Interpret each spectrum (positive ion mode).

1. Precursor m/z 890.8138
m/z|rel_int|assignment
551.503|411|C35H67O4+
577.519|80|C37H69O4+
579.535|761|C37H71O4+
589.522|45|C38H69O4+
591.535|301|C38H71O4+
593.551|38|C38H73O4+
603.535|145|C39H71O4+
617.551|96|C40H73O4+
852.804|235|C53H106NO6+ loss of C3H2
890.818|1000|C56H108NO6+ (precursor)
Identity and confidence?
Ion formula C56H108NO6+; adduct and structure open. Class: Glycerolipids. It comes off at 645 s.

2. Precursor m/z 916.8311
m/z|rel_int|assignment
589.518|20|C38H69O4+
591.534|44|C38H71O4+
601.519|57|C39H69O4+
603.534|160|C39H71O4+
615.534|20|C40H71O4+
617.549|312|C40H73O4+
619.564|64|C40H75O4+
629.548|16|
631.566|15|C41H75O4+
890.816|68|C56H108NO6+ loss of C2H2
895.776|294|
899.804|31|C58H107O6+ loss of NH3
916.831|1000|C58H110NO6+ (precursor)
Annotation?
Ion formula C58H110NO6+; adduct and structure open. It comes off at 645 s.

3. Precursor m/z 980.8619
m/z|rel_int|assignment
265.254|29|C18H33O+
577.520|140|C37H69O4+
603.536|385|C39H71O4+
605.550|729|C39H73O4+
631.565|180|C41H75O4+
659.597|33|C43H79O4+
679.566|56|C45H75O4+
681.581|72|C45H77O4+
963.840|85|C63H111O6+ loss of NH3
980.866|1000|C63H114NO6+ (precursor)
What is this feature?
Level 3: TG 60:6 | C63H110O6 | [M+NH4]+. It comes off at 649 s.

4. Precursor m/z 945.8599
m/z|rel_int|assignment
601.517|130|
603.534|539|
605.545|71|C34H73N2O6+
629.551|107|C41H73O4+
631.567|1000|C41H75O4+
633.580|169|
930.848|134|
945.859|208|C59H113N2O6+ (precursor)
Best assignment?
Ion formula C59H113N2O6+; adduct and structure open. Another ion of the same compound would help confirm this. It comes off at 651 s.

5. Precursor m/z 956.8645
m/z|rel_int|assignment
599.504|76|C39H67O4+
605.552|63|C39H73O4+
629.551|24|C41H73O4+
631.564|35|
633.582|16|C41H77O4+
655.567|58|C43H75O4+
657.582|73|C43H77O4+
659.597|134|C43H79O4+
871.777|30|C56H103O6+ loss of C5H11N
923.806|397|
939.839|76|C61H111O6+ loss of NH3
956.866|1000|C61H114NO6+ (precursor)
Best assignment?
Lipid: TG 58:4 (C61H110O6, [M+NH4]+). Sum composition; the individual chains are not resolved. It comes off at 656 s.

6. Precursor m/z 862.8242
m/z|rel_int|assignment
561.521|57|
563.538|93|C37H71O3+
565.555|1000|C37H73O3+
575.504|192|
589.555|664|C39H73O3+
647.573|104|
657.616|141|
737.695|113|
845.794|114|C55H105O5+ loss of NH3
862.820|896|C55H108NO5+ (precursor)
Best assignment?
Ion formula probably C55H108NO5+. It comes off at 658 s.

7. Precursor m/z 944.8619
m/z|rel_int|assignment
561.522|10|C37H69O3+
563.542|19|C37H71O3+
565.555|198|C37H73O3+
575.505|56|C37H67O4+
589.555|128|C39H73O3+
601.518|123|C39H69O4+
603.534|17|C39H71O4+
617.554|31|C40H73O4+
631.565|16|C41H75O4+
645.581|146|C42H77O4+
647.595|143|C42H79O4+
657.611|9|
671.596|14|C44H79O4+
845.797|20|C55H105O5+ loss of C5H9NO
862.820|183|C55H108NO5+ loss of C5H6O
886.794|46|
927.837|21|C60H111O6+ loss of NH3
944.858|1000|C60H114NO6+ (precursor)
Identity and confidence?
Level 4: C60H114NO6+. It comes off at 658 s.

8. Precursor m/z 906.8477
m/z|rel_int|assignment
577.518|69|C37H69O4+
605.550|393|C39H73O4+
607.565|241|C39H75O4+
633.582|78|C41H77O4+
885.789|429|
906.847|1000|C57H112NO6+ (precursor)
Which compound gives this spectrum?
Lipid: TG 54:1 (C57H108O6, [M+NH4]+). Sum composition; the individual chains are not resolved. It comes off at 663 s.

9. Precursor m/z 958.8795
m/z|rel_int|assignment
573.487|8|C37H65O4+
575.501|8|
601.517|166|C39H69O4+
603.533|17|C39H71O4+
629.549|14|C41H73O4+
631.565|35|C41H75O4+
657.580|12|C43H77O4+
659.596|191|C43H79O4+
661.611|168|C43H81O4+
685.611|8|C45H81O4+
687.606|142|
941.854|30|C61H113O6+ loss of NH3
958.878|1000|C61H116NO6+ (precursor)
Annotation?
Lipid: TG 58:3 (C61H112O6, [M+NH4]+). It comes off at 666 s.

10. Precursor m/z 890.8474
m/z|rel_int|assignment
371.054|92|
565.554|43|C37H73O3+
575.502|187|
589.555|103|C39H73O3+
591.569|130|
593.586|1000|C39H77O3+
603.534|54|
617.585|679|C41H77O3+
619.599|42|
873.824|127|
890.852|998|C57H112NO5+ (precursor)
What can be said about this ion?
Ion formula probably C57H112NO5+. It comes off at 673 s.

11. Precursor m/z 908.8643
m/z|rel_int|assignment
267.269|41|C18H35O+
605.648|49|
607.563|1000|
608.605|154|
608.990|58|
609.187|42|
905.988|45|
908.861|698|C57H114NO6+ (precursor)
Annotation?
Level 3: TG 54:0 | C57H110O6 | [M+NH4]+. It comes off at 674 s.

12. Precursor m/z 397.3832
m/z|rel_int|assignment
81.072|23|
135.116|44|C10H15+
147.116|127|C11H15+
149.130|38|
159.116|23|
161.132|116|C12H17+
163.148|32|C12H19+
175.147|60|C13H19+
189.164|45|C14H21+
203.181|27|C15H23+ loss of C14H26
215.178|28|
217.194|23|
229.192|22|
243.207|40|
257.226|39|C19H29+ loss of C10H20
287.278|31|
315.303|27|C23H39+ loss of C6H10
397.383|1000|C29H49+ (precursor)
Best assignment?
Ion formula C29H49+; adduct and structure open. Class: Steroids and steroid derivatives. It comes off at 674 s.

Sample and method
Organism: Mus musculus
Time: 10.3 months of age
Treatment: western diet (maternal)
Material: plasma
Method: QTOF positive mode
Dataset: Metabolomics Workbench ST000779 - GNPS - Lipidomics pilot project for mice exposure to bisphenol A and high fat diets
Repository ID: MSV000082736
